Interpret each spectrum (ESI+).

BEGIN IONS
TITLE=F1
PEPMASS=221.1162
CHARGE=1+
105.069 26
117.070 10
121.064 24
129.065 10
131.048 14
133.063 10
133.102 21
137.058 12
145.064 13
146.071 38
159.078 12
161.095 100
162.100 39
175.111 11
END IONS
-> Ion formula C13H17O3+; adduct and structure open. Confidence 0.98. Eluted at 392 s.
Peak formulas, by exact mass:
105.069 = C8H9+
117.070 = C9H9+
121.064 = C8H9O+
131.048 = C9H7O+ (C4H10O2 lost)
133.102 = C10H13+ (C3H4O3 lost)
145.064 = C10H9O+ (C3H8O2 lost)
161.095 = C11H13O+ (C2H4O2 lost)
175.111 = C12H15O+ (CH2O2 lost)

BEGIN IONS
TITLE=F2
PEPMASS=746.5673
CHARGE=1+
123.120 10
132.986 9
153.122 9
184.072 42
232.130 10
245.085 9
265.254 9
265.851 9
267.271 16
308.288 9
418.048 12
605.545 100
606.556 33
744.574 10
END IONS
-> Ion formula C41H81NO8P+; adduct and structure open. Class: Glycerophospholipids. Confidence 1.00. Eluted at 556 s.
Peak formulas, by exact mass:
184.072 = C5H15NO4P+
605.545 = C39H73O4+
606.556 = C35H77NO4P+

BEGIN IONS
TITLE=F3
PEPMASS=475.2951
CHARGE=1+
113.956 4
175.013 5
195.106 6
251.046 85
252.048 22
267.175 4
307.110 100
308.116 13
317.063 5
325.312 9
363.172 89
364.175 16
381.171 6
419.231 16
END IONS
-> Ion C28H44O4P+, likely [M+H]+ of C28H43O4P; structure open. Confidence 0.95. Eluted at 497 s.
Structure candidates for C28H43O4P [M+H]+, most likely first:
bis(2,4-ditert-butylphenyl) hydrogen phosphate, CC(C)(C)c1ccc(OP(=O)(O)Oc2ccc(C(C)(C)C)cc2C(C)(C)C)c(C(C)(C)C)c1 0.59
other 0.41
Peak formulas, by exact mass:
251.046 = C12H12O4P+
267.175 = C19H23O+
307.110 = C16H20O4P+
363.172 = C20H28O4P+
419.231 = C24H36O4P+ (C4H8 lost)

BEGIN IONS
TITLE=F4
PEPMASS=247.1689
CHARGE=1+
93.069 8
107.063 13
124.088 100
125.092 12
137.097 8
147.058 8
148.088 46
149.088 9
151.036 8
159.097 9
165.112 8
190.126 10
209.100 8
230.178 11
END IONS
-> Ion formula C16H23O2+; adduct and structure open. Confidence 0.95. Eluted at 739 s.
Peak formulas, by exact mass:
93.069 = C7H9+
137.097 = C9H13O+

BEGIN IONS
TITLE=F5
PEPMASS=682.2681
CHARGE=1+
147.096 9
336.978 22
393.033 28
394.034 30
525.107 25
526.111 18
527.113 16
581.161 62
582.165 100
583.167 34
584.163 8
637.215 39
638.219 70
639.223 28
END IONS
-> Level 4: C32H34F3N9O5 | [M+H]+. Eluted at 579 s.
Peak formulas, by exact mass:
525.107 = C24H16F3N6O5+
526.111 = C23H15F3N7O5+
582.165 = C27H23F3N7O5+
584.163 = C25H21F3N9O5+ (C7H14 lost)
637.215 = C30H28F3N8O5+ (C2H7N lost)

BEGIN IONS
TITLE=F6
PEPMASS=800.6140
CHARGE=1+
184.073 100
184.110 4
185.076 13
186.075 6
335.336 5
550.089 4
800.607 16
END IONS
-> Ion formula C45H87NO8P+; adduct and structure open. Confidence 0.99. Eluted at 719 s.
Peak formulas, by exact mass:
184.073 = C5H15NO4P+
184.110 = C6H19NO3P+
186.075 = C8H12NO4+
800.607 = C45H87NO8P+ (precursor)

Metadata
Sample origin: Homo sapiens
Mass spectrometer: maXis
Material: gastrointestinal mucosal biopsy or stool
Method: organic extract, maXis
Title: Human dataset
Repository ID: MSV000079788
